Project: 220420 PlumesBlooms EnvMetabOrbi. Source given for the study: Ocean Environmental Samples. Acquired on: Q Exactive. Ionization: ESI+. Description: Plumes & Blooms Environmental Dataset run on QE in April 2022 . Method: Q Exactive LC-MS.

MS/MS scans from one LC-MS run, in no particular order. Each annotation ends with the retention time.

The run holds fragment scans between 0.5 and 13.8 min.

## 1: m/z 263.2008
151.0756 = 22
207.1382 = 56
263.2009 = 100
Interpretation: Ion formula C17H27O2+; adduct and structure open. (p = 0.98). tR 10.6 min.
Peaks:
  151.0756 C9H11O2+ (loss of C8H16)
  207.1382 C13H19O2+ (loss of C4H8)
  263.2009 C17H27O2+ precursor

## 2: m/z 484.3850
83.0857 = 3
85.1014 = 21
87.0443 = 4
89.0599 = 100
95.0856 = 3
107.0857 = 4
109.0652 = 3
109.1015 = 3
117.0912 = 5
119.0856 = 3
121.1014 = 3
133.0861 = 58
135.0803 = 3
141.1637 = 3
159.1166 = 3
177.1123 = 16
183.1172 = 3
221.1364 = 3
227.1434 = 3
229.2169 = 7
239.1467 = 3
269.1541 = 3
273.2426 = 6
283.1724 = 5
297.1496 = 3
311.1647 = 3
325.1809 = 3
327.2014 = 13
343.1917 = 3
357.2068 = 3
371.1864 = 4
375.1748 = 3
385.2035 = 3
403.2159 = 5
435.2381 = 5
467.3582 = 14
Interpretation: Ion C24H54NO8+, likely [M+NH4]+ of C24H50O8; structure open. Class: Organooxygen compounds. (p = 0.97). tR 10.2 min.
Possible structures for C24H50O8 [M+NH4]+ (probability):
  CCCCCCCCCCOCCOCCOCCOCCOCCOCCOCCO: 0.50
  none of these: 0.50
Peaks:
  85.1014 C6H13+
  87.0443 C4H7O2+
  89.0599 C4H9O2+
  117.0912 C6H13O2+
  133.0861 C6H13O3+
  177.1123 C8H17O4+
  229.2169 C14H29O2+
  327.2014 C14H31O8+ (loss of C10H23N)
  467.3582 C24H51O8+ (loss of NH3)

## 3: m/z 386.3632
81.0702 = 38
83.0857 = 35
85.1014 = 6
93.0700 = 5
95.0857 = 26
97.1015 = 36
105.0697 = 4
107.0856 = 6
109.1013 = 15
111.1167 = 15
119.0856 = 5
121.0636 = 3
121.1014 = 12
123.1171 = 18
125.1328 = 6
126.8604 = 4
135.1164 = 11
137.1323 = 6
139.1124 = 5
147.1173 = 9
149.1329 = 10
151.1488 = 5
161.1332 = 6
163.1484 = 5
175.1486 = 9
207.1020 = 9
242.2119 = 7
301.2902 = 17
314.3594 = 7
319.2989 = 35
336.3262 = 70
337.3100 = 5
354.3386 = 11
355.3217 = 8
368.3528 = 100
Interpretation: Ion C23H48NO3+, likely [M+H]+ of C23H47NO3; structure open. (p = 0.87). tR 10.8 min.
Peaks:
  81.0702 C6H9+
  83.0857 C6H11+
  85.1014 C6H13+
  93.0700 C7H9+
  95.0857 C7H11+
  97.1015 C7H13+
  105.0697 C8H9+
  107.0856 C8H11+
  109.1013 C8H13+
  111.1167 C8H15+
  119.0856 C9H11+
  121.1014 C9H13+
  123.1171 C9H15+
  125.1328 C9H17+
  135.1164 C10H15+
  137.1323 C10H17+
  139.1124 C9H15O+
  147.1173 C11H15+
  149.1329 C11H17+
  151.1488 C11H19+
  161.1332 C12H17+
  163.1484 C12H19+
  175.1486 C13H19+
  242.2119 C14H28NO2+ (loss of C9H20O)
  301.2902 C22H37+ (loss of CH11NO3)
  319.2989 C22H39O+ (loss of CH9NO2)
  336.3262 C22H42NO+ (loss of CH6O2)
  337.3100 C22H41O2+ (loss of CH7NO)
  355.3217 C22H43O3+ (loss of CH5N)
  368.3528 C23H46NO2+ (loss of H2O)

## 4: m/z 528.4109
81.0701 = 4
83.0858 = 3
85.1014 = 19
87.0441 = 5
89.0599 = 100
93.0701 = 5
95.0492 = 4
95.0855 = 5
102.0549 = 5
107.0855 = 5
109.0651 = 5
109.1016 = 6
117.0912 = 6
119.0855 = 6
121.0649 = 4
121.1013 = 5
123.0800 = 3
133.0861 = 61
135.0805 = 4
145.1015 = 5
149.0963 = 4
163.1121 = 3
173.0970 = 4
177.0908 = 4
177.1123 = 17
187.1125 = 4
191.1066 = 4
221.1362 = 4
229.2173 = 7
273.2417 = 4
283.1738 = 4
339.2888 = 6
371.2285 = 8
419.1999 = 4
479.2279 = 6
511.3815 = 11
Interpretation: Ion C26H58NO9+, likely [M+NH4]+ of C26H54O9; structure open. (p = 0.96). tR 10.2 min.
Possible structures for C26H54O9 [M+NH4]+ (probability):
  CCCCCCCCCCOCCOCCOCCOCCOCCOCCOCCOCCO: 0.46
  CC(C)CCCCCCCOCCOCCOCCOCCOCCOCCOCCOCCO: 0.05
  none of these: 0.49
Peaks:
  81.0701 C6H9+
  85.1014 C6H13+
  87.0441 C4H7O2+
  89.0599 C4H9O2+
  93.0701 C7H9+
  95.0855 C7H11+
  107.0855 C8H11+
  109.0651 C7H9O+
  109.1016 C8H13+
  117.0912 C6H13O2+
  119.0855 C9H11+
  121.1013 C9H13+
  133.0861 C6H13O3+
  145.1015 C11H13+
  173.0970 C12H13O+
  177.1123 C8H17O4+
  229.2173 C14H29O2+
  371.2285 C16H35O9+ (loss of C10H23N)

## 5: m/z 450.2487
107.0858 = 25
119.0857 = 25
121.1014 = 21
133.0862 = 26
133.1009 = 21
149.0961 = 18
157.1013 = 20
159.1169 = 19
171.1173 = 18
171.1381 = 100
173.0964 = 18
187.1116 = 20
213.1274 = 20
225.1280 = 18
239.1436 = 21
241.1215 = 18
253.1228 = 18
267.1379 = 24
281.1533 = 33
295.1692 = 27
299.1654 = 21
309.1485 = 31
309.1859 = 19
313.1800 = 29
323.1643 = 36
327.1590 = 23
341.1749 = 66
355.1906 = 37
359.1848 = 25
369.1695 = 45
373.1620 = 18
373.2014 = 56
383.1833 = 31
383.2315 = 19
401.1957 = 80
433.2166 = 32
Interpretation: Ion formula C24H36NO7+; adduct and structure open. (p = 0.90). tR 10.1 min.
Peaks:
  107.0858 C8H11+
  119.0857 C9H11+
  121.1014 C9H13+
  133.1009 C10H13+
  149.0961 C10H13O+
  157.1013 C12H13+
  159.1169 C12H15+
  171.1173 C13H15+
  171.1381 C10H19O2+
  173.0964 C12H13O+
  187.1116 C13H15O+
  213.1274 C15H17O+
  225.1280 C16H17O+
  239.1436 C17H19O+
  299.1654 C19H23O3+ (loss of C5H13NO4)
  309.1859 C21H25O2+ (loss of C3H11NO5)
  313.1800 C20H25O3+ (loss of C4H11NO4)
  323.1643 C21H23O3+ (loss of C3H13NO4)
  341.1749 C21H25O4+ (loss of C3H11NO3)
  355.1906 C22H27O4+ (loss of C2H9NO3)
  359.1848 C21H27O5+ (loss of C3H9NO2)
  369.1695 C22H25O5+ (loss of C2H11NO2)
  373.2014 C22H29O5+ (loss of C2H7NO2)
  383.2315 C20H33NO6+•
  401.1957 C23H29O6+ (loss of CH7NO)

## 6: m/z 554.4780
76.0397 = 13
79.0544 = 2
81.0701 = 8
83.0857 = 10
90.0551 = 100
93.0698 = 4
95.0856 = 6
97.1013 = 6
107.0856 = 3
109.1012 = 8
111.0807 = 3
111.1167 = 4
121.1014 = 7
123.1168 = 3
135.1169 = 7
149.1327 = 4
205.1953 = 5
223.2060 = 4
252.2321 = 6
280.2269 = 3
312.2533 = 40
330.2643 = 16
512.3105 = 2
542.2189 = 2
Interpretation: Ion formula C33H64NO5+; adduct and structure open. Class: Carboxylic acids and derivatives. (p = 1.00). tR 11.8 min.
Peaks:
  76.0397 C2H6NO2+
  81.0701 C6H9+
  83.0857 C6H11+
  90.0551 C3H8NO2+
  93.0698 C7H9+
  95.0856 C7H11+
  97.1013 C7H13+
  109.1012 C8H13+
  121.1014 C9H13+
  135.1169 C10H15+
  149.1327 C11H17+
  205.1953 C15H25+
  223.2060 C15H27O+
  252.2321 C16H30NO+
  312.2533 C18H34NO3+
  330.2643 C18H36NO4+

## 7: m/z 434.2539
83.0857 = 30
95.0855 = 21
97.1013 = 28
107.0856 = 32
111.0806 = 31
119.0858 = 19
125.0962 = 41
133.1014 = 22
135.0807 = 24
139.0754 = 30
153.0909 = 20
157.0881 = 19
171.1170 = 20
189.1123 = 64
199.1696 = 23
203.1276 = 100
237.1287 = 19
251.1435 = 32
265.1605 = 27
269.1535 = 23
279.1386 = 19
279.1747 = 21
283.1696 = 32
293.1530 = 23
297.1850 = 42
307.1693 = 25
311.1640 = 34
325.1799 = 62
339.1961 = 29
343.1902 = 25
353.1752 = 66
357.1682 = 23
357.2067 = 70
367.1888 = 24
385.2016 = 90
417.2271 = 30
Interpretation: Ion C24H36NO6+, likely [M+NH4]+ of C24H32O6; structure open. (p = 0.97). tR 10.3 min.
Possible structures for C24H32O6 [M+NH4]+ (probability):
  COC(=O)C1C=C2CC(=O)CCC2(C)C2C(O)CC3(C)C(CCC34CCC(=O)O4)C12: 0.08
  C=C1CC23CC1(CC)CCC2C12CCC(OC(C)=O)C(C)(C(=O)O1)C2C3C(=O)OC: 0.04
  COC(=O)C1=CC(C)(C)CC(CC=CCC2CC(C)(C)C=C(C(=O)OC)C2=O)C1=O: 0.04
  none of these: 0.84
Peaks:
  83.0857 C6H11+
  95.0855 C7H11+
  97.1013 C7H13+
  107.0856 C8H11+
  111.0806 C7H11O+
  119.0858 C9H11+
  125.0962 C8H13O+
  133.1014 C10H13+
  135.0807 C9H11O+
  139.0754 C8H11O2+
  153.0909 C9H13O2+
  157.0881 C11H11N+•
  171.1170 C13H15+
  189.1123 C9H17O4+
  199.1696 C12H23O2+
  203.1276 C10H19O4+
  237.1287 C17H17O+ (loss of C7H19NO5)
  269.1535 C18H21O2+ (loss of C6H15NO4)
  283.1696 C19H23O2+ (loss of C5H13NO4)
  297.1850 C20H25O2+ (loss of C4H11NO4)
  307.1693 C21H23O2+ (loss of C3H13NO4)
  325.1799 C21H25O3+ (loss of C3H11NO3)
  339.1961 C22H27O3+ (loss of C2H9NO3)
  343.1902 C21H27O4+ (loss of C3H9NO2)
  353.1752 C22H25O4+ (loss of C2H11NO2)
  357.2067 C22H29O4+ (loss of C2H7NO2)
  385.2016 C23H29O5+ (loss of CH7NO)
  417.2271 C24H33O6+ (loss of NH3)

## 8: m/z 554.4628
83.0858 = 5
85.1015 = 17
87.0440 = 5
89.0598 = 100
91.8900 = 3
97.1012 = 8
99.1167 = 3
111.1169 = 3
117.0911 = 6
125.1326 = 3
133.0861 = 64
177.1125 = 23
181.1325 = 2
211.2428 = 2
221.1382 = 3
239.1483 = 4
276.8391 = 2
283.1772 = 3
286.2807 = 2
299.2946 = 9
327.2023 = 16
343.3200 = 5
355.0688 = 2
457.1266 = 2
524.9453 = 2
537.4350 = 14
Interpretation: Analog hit: Polidocanol | CCCCCCCCCCCCOCCOCCOCCOCCOCCOCCOCCOCCOCCO | [M+NH4]+ | delta -46.0055 | -CH2O2. So [M+NH4]+ of C29H60O8. The scaffold is a hypothesis. tR 11.3 min.
Peaks:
  83.0858 C6H11+
  85.1015 C6H13+
  87.0440 C4H7O2+
  97.1012 C7H13+
  99.1167 C7H15+
  111.1169 C8H15+
  117.0911 C6H13O2+
  125.1326 C9H17+
  211.2428 C15H31+
  239.1483 C10H23O6+
  327.2023 C14H31O8+
  537.4350 C29H61O8+ (loss of NH3)

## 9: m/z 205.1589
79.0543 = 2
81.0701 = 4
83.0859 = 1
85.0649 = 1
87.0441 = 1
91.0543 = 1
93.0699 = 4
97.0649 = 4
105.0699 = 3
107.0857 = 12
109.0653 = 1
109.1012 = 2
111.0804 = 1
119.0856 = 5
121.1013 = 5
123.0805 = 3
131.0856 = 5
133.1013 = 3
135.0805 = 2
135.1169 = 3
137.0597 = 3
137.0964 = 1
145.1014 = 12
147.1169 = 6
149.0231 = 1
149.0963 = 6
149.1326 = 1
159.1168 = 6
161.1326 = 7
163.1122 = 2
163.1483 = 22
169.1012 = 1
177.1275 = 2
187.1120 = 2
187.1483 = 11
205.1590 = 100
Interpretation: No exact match. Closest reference: 5-hydroxyculmorin, CC1(C)C(O)CCC2(C)C3C(O)CC2(C)C(O)C31 ([M+H-2H2O]+ 219.1743), shifted by -14.0157 (-CH2). Ion formula C14H21O+. The link is tentative. tR 10.4 min.
Peaks:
  79.0543 C6H7+ (loss of C8H14O)
  81.0701 C6H9+ (loss of C8H12O)
  83.0859 C6H11+ (loss of C8H10O)
  85.0649 C5H9O+ (loss of C9H12)
  91.0543 C7H7+ (loss of C7H14O)
  93.0699 C7H9+ (loss of C7H12O)
  97.0649 C6H9O+ (loss of C8H12)
  105.0699 C8H9+ (loss of C6H12O)
  107.0857 C8H11+ (loss of C6H10O)
  109.0653 C7H9O+ (loss of C7H12)
  109.1012 C8H13+ (loss of C6H8O)
  111.0804 C7H11O+ (loss of C7H10)
  119.0856 C9H11+ (loss of C5H10O)
  121.1013 C9H13+ (loss of C5H8O)
  123.0805 C8H11O+ (loss of C6H10)
  131.0856 C10H11+ (loss of C4H10O)
  133.1013 C10H13+ (loss of C4H8O)
  135.0805 C9H11O+ (loss of C5H10)
  135.1169 C10H15+ (loss of C4H6O)
  137.0964 C9H13O+ (loss of C5H8)
  145.1014 C11H13+ (loss of C3H8O)
  147.1169 C11H15+ (loss of C3H6O)
  149.0963 C10H13O+ (loss of C4H8)
  149.1326 C11H17+ (loss of C3H4O)
  159.1168 C12H15+ (loss of C2H6O)
  161.1326 C12H17+ (loss of C2H4O)
  163.1122 C11H15O+ (loss of C3H6)
  163.1483 C12H19+ (loss of C2H2O)
  177.1275 C12H17O+ (loss of C2H4)
  187.1483 C14H19+ (loss of H2O)
  205.1590 C14H21O+ precursor

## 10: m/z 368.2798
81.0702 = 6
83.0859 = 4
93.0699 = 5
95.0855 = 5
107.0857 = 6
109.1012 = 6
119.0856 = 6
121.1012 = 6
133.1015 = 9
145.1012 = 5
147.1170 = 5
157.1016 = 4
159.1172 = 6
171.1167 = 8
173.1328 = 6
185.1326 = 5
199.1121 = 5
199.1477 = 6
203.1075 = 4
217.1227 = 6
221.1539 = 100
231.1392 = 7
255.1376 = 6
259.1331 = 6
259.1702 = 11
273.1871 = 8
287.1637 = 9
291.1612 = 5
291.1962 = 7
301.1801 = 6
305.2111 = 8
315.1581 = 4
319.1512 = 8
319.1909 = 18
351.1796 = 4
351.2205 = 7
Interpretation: Ion formula C21H38NO4+; adduct and structure open. (p = 0.95). tR 10.3 min.
Peaks:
  81.0702 C6H9+
  83.0859 C6H11+
  93.0699 C7H9+
  95.0855 C7H11+
  107.0857 C8H11+
  109.1012 C8H13+
  119.0856 C9H11+
  121.1012 C9H13+
  133.1015 C10H13+
  145.1012 C11H13+
  147.1170 C11H15+
  157.1016 C12H13+
  159.1172 C12H15+
  171.1167 C13H15+ (loss of C8H23NO4)
  173.1328 C13H17+ (loss of C8H21NO4)
  185.1326 C14H17+ (loss of C7H21NO4)
  199.1121 C14H15O+ (loss of C7H23NO3)
  199.1477 C15H19+ (loss of C6H19NO4)
  221.1539 C14H21O2+ (loss of C7H17NO2)
  291.1962 C18H27O3+ (loss of C3H11NO)
  305.2111 C19H29O3+ (loss of C2H9NO)

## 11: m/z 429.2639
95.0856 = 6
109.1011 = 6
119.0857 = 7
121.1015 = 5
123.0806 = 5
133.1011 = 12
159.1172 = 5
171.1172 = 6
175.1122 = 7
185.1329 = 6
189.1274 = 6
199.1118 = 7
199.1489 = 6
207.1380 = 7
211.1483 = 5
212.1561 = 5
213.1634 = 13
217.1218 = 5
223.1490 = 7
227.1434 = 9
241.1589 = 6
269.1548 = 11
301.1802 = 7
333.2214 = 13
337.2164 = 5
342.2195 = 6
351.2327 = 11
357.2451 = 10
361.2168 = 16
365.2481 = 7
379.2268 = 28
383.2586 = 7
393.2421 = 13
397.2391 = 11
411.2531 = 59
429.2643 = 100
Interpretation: Ion formula C26H37O5+; adduct and structure open. (p = 0.99). tR 10.8 min.
Peaks:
  95.0856 C7H11+
  109.1011 C8H13+
  119.0857 C9H11+
  121.1015 C9H13+
  123.0806 C8H11O+
  133.1011 C10H13+
  159.1172 C12H15+
  171.1172 C13H15+
  175.1122 C12H15O+
  185.1329 C14H17+
  189.1274 C13H17O+
  199.1118 C14H15O+
  199.1489 C15H19+
  207.1380 C13H19O2+
  211.1483 C16H19+
  213.1634 C16H21+
  217.1218 C14H17O2+
  223.1490 C17H19+
  227.1434 C16H19O+
  241.1589 C17H21O+ (loss of C9H16O4)
  269.1548 C18H21O2+ (loss of C8H16O3)
  301.1802 C19H25O3+ (loss of C7H12O2)
  333.2214 C24H29O+ (loss of C2H8O4)
  337.2164 C23H29O2+ (loss of C3H8O3)
  342.2195 C22H30O3+•
  351.2327 C24H31O2+ (loss of C2H6O3)
  361.2168 C25H29O2+ (loss of CH8O3)
  365.2481 C25H33O2+ (loss of CH2O2 + H2O)
  379.2268 C25H31O3+ (loss of CH6O2)
  383.2586 C25H35O3+ (loss of CH2O2)
  393.2421 C26H33O3+ (loss of 2 H2O)
  397.2391 C25H33O4+ (loss of CH4O)
  411.2531 C26H35O4+ (loss of H2O)
  429.2643 C26H37O5+ precursor

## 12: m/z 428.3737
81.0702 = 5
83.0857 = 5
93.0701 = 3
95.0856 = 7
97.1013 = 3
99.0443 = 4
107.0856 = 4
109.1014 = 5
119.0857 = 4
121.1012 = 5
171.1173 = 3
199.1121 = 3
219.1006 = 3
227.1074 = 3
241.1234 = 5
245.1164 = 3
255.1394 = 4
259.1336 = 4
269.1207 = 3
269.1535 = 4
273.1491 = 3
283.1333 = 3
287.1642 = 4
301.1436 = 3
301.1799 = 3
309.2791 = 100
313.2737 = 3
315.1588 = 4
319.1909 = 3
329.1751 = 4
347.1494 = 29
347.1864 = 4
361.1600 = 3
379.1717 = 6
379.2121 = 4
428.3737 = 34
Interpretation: Ion formula C25H50NO4+; adduct and structure open. (p = 0.94). tR 10.2 min.
Peaks:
  81.0702 C6H9+
  83.0857 C6H11+
  95.0856 C7H11+
  107.0856 C8H11+
  109.1014 C8H13+
  121.1012 C9H13+
  309.2791 C20H37O2+ (loss of C5H13NO2)
  428.3737 C25H50NO4+ precursor

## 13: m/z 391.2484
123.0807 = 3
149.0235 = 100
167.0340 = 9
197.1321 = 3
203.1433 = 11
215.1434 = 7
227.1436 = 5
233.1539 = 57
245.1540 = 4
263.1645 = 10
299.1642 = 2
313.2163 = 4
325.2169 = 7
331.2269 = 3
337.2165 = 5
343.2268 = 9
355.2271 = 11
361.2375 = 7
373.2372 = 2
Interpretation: Ion formula C23H35O5+; adduct and structure open. (p = 0.99). tR 10.5 min.
Peaks:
  149.0235 C8H5O3+
  167.0340 C8H7O4+
  203.1433 C14H19O+ (loss of C9H16O4)
  215.1434 C15H19O+ (loss of C8H16O4)
  227.1436 C16H19O+ (loss of C7H16O4)
  233.1539 C15H21O2+ (loss of C8H14O3)
  263.1645 C16H23O3+ (loss of C7H12O2)
  325.2169 C22H29O2+ (loss of CH6O3)
  337.2165 C23H29O2+ (loss of 3 H2O)
  343.2268 C22H31O3+ (loss of CH4O2)
  355.2271 C23H31O3+ (loss of 2 H2O)
  361.2375 C22H33O4+ (loss of CH2O)

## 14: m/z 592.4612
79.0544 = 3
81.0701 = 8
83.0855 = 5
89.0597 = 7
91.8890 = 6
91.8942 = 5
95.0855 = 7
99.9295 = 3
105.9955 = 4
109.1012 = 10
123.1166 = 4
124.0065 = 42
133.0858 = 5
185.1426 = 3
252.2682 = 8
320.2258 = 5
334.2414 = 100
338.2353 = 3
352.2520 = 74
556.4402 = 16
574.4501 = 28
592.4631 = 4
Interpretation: Ion C32H66NO6S+, likely [M+H]+ of C32H65NO6S; structure open. (p = 0.94). tR 13.0 min.
Possible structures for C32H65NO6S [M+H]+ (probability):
  CC(C)CCCCCCCCCCCC(O)C(CS(=O)(=O)O)NC(=O)C(O)CCCCCCCCCCC(C)C: 0.23
  CCCCCCCCCCCCCCC(O)C(CS(=O)(=O)O)NC(=O)C(O)CCCCCCCCCCCCC: 0.03
  none of these: 0.74
Peaks:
  81.0701 C6H9+
  83.0855 C6H11+
  95.0855 C7H11+
  109.1012 C8H13+
  123.1166 C9H15+
  124.0065 C2H6NO3S+
  252.2682 C17H34N+
  320.2258 C16H34NO3S+
  334.2414 C17H36NO3S+
  352.2520 C17H38NO4S+
  556.4402 C32H62NO4S+ (loss of 2 H2O)
  574.4501 C32H64NO5S+ (loss of H2O)
  592.4631 C32H66NO6S+ precursor

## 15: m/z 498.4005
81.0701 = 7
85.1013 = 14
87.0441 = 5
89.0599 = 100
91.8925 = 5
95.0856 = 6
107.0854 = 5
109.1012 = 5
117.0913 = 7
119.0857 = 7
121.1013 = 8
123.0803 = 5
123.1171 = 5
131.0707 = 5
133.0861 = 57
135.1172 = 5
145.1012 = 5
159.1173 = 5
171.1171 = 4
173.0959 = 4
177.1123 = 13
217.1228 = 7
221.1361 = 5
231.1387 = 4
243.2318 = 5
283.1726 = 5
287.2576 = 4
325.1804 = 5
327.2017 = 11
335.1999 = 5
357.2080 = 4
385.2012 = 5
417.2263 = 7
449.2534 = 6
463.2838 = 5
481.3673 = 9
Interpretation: Ion C25H56NO8+, likely [M+NH4]+ of C25H52O8; structure open. (p = 0.94). tR 10.5 min.
Possible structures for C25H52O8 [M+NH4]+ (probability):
  CCCCCCCCCCCOCCOCCOCCOCCOCCOCCOCCO: 0.37
  none of these: 0.63
Peaks:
  81.0701 C6H9+
  85.1013 C6H13+
  87.0441 C4H7O2+
  89.0599 C4H9O2+
  95.0856 C7H11+
  107.0854 C8H11+
  109.1012 C8H13+
  117.0913 C6H13O2+
  119.0857 C9H11+
  121.1013 C9H13+
  123.0803 C8H11O+
  123.1171 C9H15+
  131.0707 C6H11O3+
  133.0861 C6H13O3+
  135.1172 C10H15+
  145.1012 C11H13+
  159.1173 C12H15+
  171.1171 C13H15+
  173.0959 C12H13O+
  177.1123 C8H17O4+
  217.1228 C14H17O2+
  231.1387 C15H19O2+
  243.2318 C15H31O2+
  327.2017 C14H31O8+ (loss of C11H25N)

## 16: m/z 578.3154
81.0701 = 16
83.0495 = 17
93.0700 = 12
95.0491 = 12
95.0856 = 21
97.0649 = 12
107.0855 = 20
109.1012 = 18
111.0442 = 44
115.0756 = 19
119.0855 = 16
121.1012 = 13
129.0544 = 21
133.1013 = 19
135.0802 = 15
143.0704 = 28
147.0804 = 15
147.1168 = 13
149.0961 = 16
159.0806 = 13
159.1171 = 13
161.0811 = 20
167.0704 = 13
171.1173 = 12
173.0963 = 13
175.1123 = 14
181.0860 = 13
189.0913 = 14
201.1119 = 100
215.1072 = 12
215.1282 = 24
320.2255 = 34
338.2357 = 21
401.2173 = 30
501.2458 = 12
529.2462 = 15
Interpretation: Ion C27H48NO12+, likely [M+NH4]+ of C27H44O12; structure open. (p = 0.92). tR 10.0 min.
Peaks:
  81.0701 C6H9+
  83.0495 C5H7O+
  93.0700 C7H9+
  95.0491 C6H7O+
  95.0856 C7H11+
  97.0649 C6H9O+
  107.0855 C8H11+
  109.1012 C8H13+
  111.0442 C6H7O2+
  115.0756 C6H11O2+
  119.0855 C9H11+
  121.1012 C9H13+
  129.0544 C6H9O3+
  133.1013 C10H13+
  135.0802 C9H11O+
  143.0704 C7H11O3+
  147.0804 C10H11O+
  147.1168 C11H15+
  149.0961 C10H13O+
  159.0806 C11H11O+
  159.1171 C12H15+
  161.0811 C7H13O4+
  167.0704 C9H11O3+
  171.1173 C13H15+
  173.0963 C12H13O+
  175.1123 C12H15O+
  181.0860 C10H13O3+
  189.0913 C12H13O2+
  201.1119 C10H17O4+
  215.1072 C14H15O2+
  215.1282 C11H19O4+
  401.2173 C20H33O8+ (loss of C7H15NO4)

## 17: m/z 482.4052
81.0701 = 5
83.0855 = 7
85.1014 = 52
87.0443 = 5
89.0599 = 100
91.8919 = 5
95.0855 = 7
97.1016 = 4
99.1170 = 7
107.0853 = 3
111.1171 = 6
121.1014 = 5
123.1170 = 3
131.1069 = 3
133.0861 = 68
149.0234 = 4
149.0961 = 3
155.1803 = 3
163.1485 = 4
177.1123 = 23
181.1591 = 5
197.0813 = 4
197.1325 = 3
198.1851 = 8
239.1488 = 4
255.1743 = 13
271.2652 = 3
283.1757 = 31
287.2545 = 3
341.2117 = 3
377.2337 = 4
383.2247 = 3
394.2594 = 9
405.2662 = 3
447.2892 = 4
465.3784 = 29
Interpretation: Ion C25H56NO7+, likely [M+NH4]+ of C25H52O7; structure open. (p = 0.95). tR 10.7 min.
Possible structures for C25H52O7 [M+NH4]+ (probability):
  CCCCCCCCCCCCCOCCOCCOCCOCCOCCOCCO: 0.30
  CC(C)CCCCCCCCCCOCCOCCOCCOCCOCCOCCO: 0.09
  none of these: 0.61
Peaks:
  81.0701 C6H9+
  83.0855 C6H11+
  85.1014 C6H13+
  87.0443 C4H7O2+
  95.0855 C7H11+
  97.1016 C7H13+
  99.1170 C7H15+
  111.1171 C8H15+
  121.1014 C9H13+
  163.1485 C12H19+
  181.1591 C12H21O+
  198.1851 C12H24NO+
  239.1488 C10H23O6+
  283.1757 C12H27O7+ (loss of C13H29N)
  465.3784 C25H53O7+ (loss of NH3)

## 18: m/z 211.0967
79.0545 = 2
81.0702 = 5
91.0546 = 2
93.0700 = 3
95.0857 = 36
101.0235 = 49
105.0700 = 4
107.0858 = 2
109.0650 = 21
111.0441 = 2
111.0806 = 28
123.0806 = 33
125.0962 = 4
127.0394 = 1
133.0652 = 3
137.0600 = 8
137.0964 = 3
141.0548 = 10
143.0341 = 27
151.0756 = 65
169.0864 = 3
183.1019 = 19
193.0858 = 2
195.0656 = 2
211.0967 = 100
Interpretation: Ion formula C11H15O4+; adduct and structure open. (p = 1.00). tR 10.3 min.
Peaks:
  81.0702 C6H9+ (loss of C5H6O4)
  93.0700 C7H9+ (loss of C4H6O4)
  95.0857 C7H11+ (loss of C4H4O4)
  101.0235 C4H5O3+ (loss of C7H10O)
  105.0700 C8H9+ (loss of C3H6O4)
  109.0650 C7H9O+ (loss of C4H6O3)
  111.0806 C7H11O+ (loss of C4H4O3)
  123.0806 C8H11O+ (loss of C3H4O3)
  125.0962 C8H13O+ (loss of C3H2O3)
  133.0652 C9H9O+ (loss of C2H6O3)
  137.0600 C8H9O2+ (loss of C3H6O2)
  137.0964 C9H13O+ (loss of C2H2O3)
  141.0548 C7H9O3+ (loss of C4H6O)
  143.0341 C6H7O4+ (loss of C5H8)
  151.0756 C9H11O2+ (loss of C2H4O2)
  169.0864 C9H13O3+ (loss of C2H2O)
  183.1019 C10H15O3+ (loss of CO)
  211.0967 C11H15O4+ precursor
